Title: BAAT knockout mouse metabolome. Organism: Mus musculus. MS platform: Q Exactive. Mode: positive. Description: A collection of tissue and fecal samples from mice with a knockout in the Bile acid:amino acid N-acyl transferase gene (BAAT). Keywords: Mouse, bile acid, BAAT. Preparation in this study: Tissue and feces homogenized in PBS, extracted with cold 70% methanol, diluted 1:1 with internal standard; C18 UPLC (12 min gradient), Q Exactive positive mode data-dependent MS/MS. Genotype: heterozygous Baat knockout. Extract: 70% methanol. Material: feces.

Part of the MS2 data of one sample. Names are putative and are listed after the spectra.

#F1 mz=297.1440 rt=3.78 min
297.1439	1.00 "C14H21N2O5+ (precursor)"
84.0806	0.71 "C5H10N+"
126.0546	0.28 "C6H8NO2+"
123.0438	0.24 "C7H7O2+"
104.0526	0.19
164.1064	0.19 "C10H14NO+"
269.1491	0.16 "C13H21N2O4+"
56.0497	0.15 "C3H6N+"
148.1119	0.14 "C10H14N+"
130.0861	0.14 "C6H12NO2+"
279.1010	0.13
150.0910	0.12 "C9H12NO+"
192.1012	0.12 "C11H14NO2+"
61.0108	0.12
#F2 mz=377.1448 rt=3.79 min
377.1439	1.00 "C17H21N4O6+ (precursor)"
243.0872	0.69 "C12H11N4O2+"
172.0866	0.32 "C10H10N3+"
69.0334	0.15 "C4H5O+"
70.0649	0.10
84.0804	0.10
216.0767	0.10 "C11H10N3O2+"
99.0437	0.09 "C5H7O2+"
57.0335	0.09 "C3H5O+"
86.0961	0.06
198.0655	0.06 "C11H8N3O+"
200.0816	0.05
359.1707	0.05
359.1293	0.04
#F3 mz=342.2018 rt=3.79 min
279.1335	1.00 "C14H19N2O4+"
342.2023	0.47 "C16H28N3O5+ (precursor)"
175.1223	0.41 "C11H15N2+"
148.1118	0.31 "C10H14N+"
84.0807	0.30 "C5H10N+"
86.0963	0.30 "C5H12N+"
70.0651	0.29 "C4H8N+"
82.0650	0.26 "C5H8N+"
114.0660	0.23 "C4H8N3O+"
237.1231	0.20 "C12H17N2O3+"
116.0706	0.19 "C5H10NO2+"
110.0713	0.18 "C5H8N3+"
146.0963	0.15 "C10H12N+"
191.1176	0.15 "C11H15N2O+"
#F4 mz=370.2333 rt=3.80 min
110.0711	1.00 "C5H8N3+"
370.2337	0.69 "C18H32N3O5+ (precursor)"
156.0765	0.17 "C6H10N3O2+"
324.2268	0.16 "C17H30N3O3+"
95.0602	0.14 "C5H7N2+"
70.0650	0.13 "C4H8N+"
83.0602	0.07 "C4H7N2+"
84.0807	0.04 "C5H10N+"
112.0866	0.04 "C5H10N3+"
93.0446	0.04 "C5H5N2+"
81.0698	0.03
86.0965	0.03
55.0544	0.03
82.0647	0.03
#F5 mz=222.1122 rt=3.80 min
222.1120	1.00 "C12H16NO3+ (precursor)"
58.0653	0.55 "C3H8N+"
119.0491	0.39 "C8H7O+"
135.0439	0.32 "C8H7O2+"
178.1225	0.29 "C11H16NO+"
163.0389	0.18 "C9H7O3+"
118.0410	0.14 "C8H6O+•"
107.0489	0.10 "C7H7O+"
105.0333	0.08 "C7H5O+"
59.0730	0.08
130.0652	0.05 "C9H8N+"
176.0707	0.05 "C10H10NO2+"
147.0437	0.05 "C9H7O2+"
162.0546	0.05 "C9H8NO2+"
#F6 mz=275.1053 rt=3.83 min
70.0650	1.00 "C4H8N+"
116.0704	0.91 "C5H10NO2+"
104.0526	0.19 "C4H10NS+"
61.0107	0.12 "C2H5S+"
56.0497	0.11 "C3H6N+"
86.0962	0.07 "C5H12N+"
202.0856	0.04
184.0755	0.04
159.0916	0.04
247.1109	0.04
109.1010	0.03
156.0801	0.03
74.0599	0.03
275.1094	0.03
#F7 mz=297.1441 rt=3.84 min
297.1439	1.00 "C14H21N2O5+ (precursor)"
84.0807	0.60 "C5H10N+"
126.0549	0.28 "C6H8NO2+"
188.0707	0.17 "C11H10NO2+"
192.1020	0.14 "C11H14NO2+"
110.0599	0.14 "C6H8NO+"
130.0857	0.13 "C6H12NO2+"
146.0597	0.12 "C9H8NO+"
148.1117	0.10 "C10H14N+"
86.0962	0.09 "C5H12N+"
67.0542	0.08 "C5H7+"
164.1068	0.06 "C10H14NO+"
126.0907	0.06 "C7H12NO+"
255.1332	0.06 "C12H19N2O4+"
#F8 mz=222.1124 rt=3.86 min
222.1118	1.00 "C12H16NO3+ (precursor)"
58.0652	0.55 "C3H8N+"
119.0489	0.46 "C8H7O+"
178.1224	0.32 "C11H16NO+"
135.0437	0.31 "C8H7O2+"
163.0387	0.23 "C9H7O3+"
118.0412	0.18 "C8H6O+•"
147.0441	0.10 "C9H7O2+"
91.0630	0.09
107.0490	0.08 "C7H7O+"
59.0731	0.07
176.0707	0.05 "C10H10NO2+"
122.0745	0.04
180.9016	0.04
#F9 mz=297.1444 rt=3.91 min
297.1441	1.00 "C14H21N2O5+ (precursor)"
150.0912	0.78 "C9H12NO+"
84.0806	0.66 "C5H10N+"
255.1334	0.52 "C12H19N2O4+"
126.0548	0.22 "C6H8NO2+"
130.0862	0.16 "C6H12NO2+"
213.1230	0.15 "C10H17N2O3+"
192.1015	0.15 "C11H14NO2+"
237.1225	0.12 "C12H17N2O3+"
86.0962	0.09 "C5H12N+"
67.0542	0.06 "C5H7+"
209.1283	0.06 "C11H17N2O2+"
126.0912	0.05 "C7H12NO+"
85.0644	0.05 "C5H9O+"
#F10 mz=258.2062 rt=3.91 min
258.2057	1.00 "C14H28NO3+ (precursor)"
240.1953	0.48 "C14H26NO2+"
222.1849	0.16 "C14H24NO+"
70.0651	0.13 "C4H8N+"
81.0697	0.08 "C6H9+"
95.0854	0.06 "C7H11+"
67.0542	0.04 "C5H7+"
58.0653	0.03 "C3H8N+"
55.0543	0.03 "C4H7+"
69.0698	0.02 "C5H9+"
79.0540	0.02
93.0697	0.02
98.0963	0.01
83.0854	0.01
#F11 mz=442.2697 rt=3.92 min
206.1171	1.00 "C12H16NO2+"
442.2682	0.90 "C25H36N3O4+ (precursor)"
72.0806	0.82 "C4H10N+"
107.0489	0.74 "C7H7O+"
70.0650	0.36 "C4H8N+"
120.0806	0.24 "C8H10N+"
205.1333	0.15 "C12H17N2O+"
84.0806	0.15 "C5H10N+"
86.0962	0.14 "C5H12N+"
425.2437	0.10 "C25H33N2O4+"
116.0705	0.09 "C5H10NO2+"
228.1335	0.09 "C10H18N3O3+"
276.2069	0.09 "C16H26N3O+"
200.1392	0.08 "C9H18N3O2+"
#F12 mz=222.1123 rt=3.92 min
222.1119	1.00 "C12H16NO3+ (precursor)"
58.0652	0.52 "C3H8N+"
119.0490	0.51 "C8H7O+"
135.0438	0.43 "C8H7O2+"
178.1225	0.41 "C11H16NO+"
163.0387	0.29 "C9H7O3+"
118.0415	0.18 "C8H6O+•"
107.0490	0.13 "C7H7O+"
59.0731	0.11
147.0434	0.07 "C9H7O2+"
60.0808	0.04 "C3H10N+"
107.0854	0.04 "C8H11+"
117.8815	0.04
105.0334	0.04 "C7H5O+"

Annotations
F1 (297.1440): Best ion formula, uncertain: C14H21N2O5+.
F2 (377.1448): C17H20N4O6, [M+H]+: Riboflavin or an isomer (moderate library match). Cc1cc2nc3c(=O)[nH]c(=O)nc-3n(CC(O)C(O)C(O)CO)c2cc1C
F3 (342.2018): The ion is C16H28N3O5+. This ion alone may not settle the call.
F4 (370.2333): Best ion formula, uncertain: C18H32N3O5+. Likely class: Carboxylic acids and derivatives.
F5 (222.1122): The ion is C12H16NO3+.
F6 (275.1053): Ion C11H19N2O4S+, likely [M+H]+ of C11H18N2O4S; structure open. Likely class: Carboxylic acids and derivatives.
Chance of each structure for C11H18N2O4S [M+H]+: CSCCC(NC=O)C(=O)N1CCCC1C(=O)O (in silico) (0.23) | none of these (0.77)
F7 (297.1441): Ion C14H21N2O5+, likely [M+H]+ of C14H20N2O5; structure open. Likely class: Carboxylic acids and derivatives.
Chance of each structure for C14H20N2O5 [M+H]+: CC(=O)NC(CCCCn1cc(O)c(=O)cc1C)C(=O)O (in silico) (0.10) | CC(=O)NC(CCCCn1ccc(=O)c(O)c1C)C(=O)O (in silico) (0.07) | none of these (0.83)
F8 (222.1124): The ion is C12H16NO3+.
F9 (297.1444): Ion C14H21N2O5+, likely [M+H]+ of C14H20N2O5; structure open. Likely class: Carboxylic acids and derivatives.
Chance of each structure: CC(=O)NC(CCCCn1cc(O)c(=O)cc1C)C(=O)O as [M+H]+ (in silico) (0.15) | CC(=O)NC(CCCCN1C(C)=C(O)C(=O)C1(C)O)C(=O)O as [M+H-H2O]+ (0.03) | none of these (0.82)
F10 (258.2062): Ion C14H28NO3+, likely [M+H]+ of C14H27NO3; structure open. Likely class: Fatty Acyls.
Chance of each structure for C14H27NO3 [M+H]+: CC1NC(CCCCCCCC(=O)O)CCC1O (0.46) | none of these (0.54)
F11 (442.2697): Ion C25H36N3O4+, likely [M+H]+ of C25H35N3O4; structure open.
Chance of each structure for C25H35N3O4 [M+H]+: NCCCCN(CCCNC(=O)CCc1ccc(O)cc1)C(=O)CCc1ccc(O)cc1 (in silico) (0.17) | O=C(CCc1ccc(O)cc1)NCCCCNCCCNC(=O)CCc1ccc(O)cc1 (in silico) (0.03) | none of these (0.80)
F12 (222.1123): The ion is C12H16NO3+.
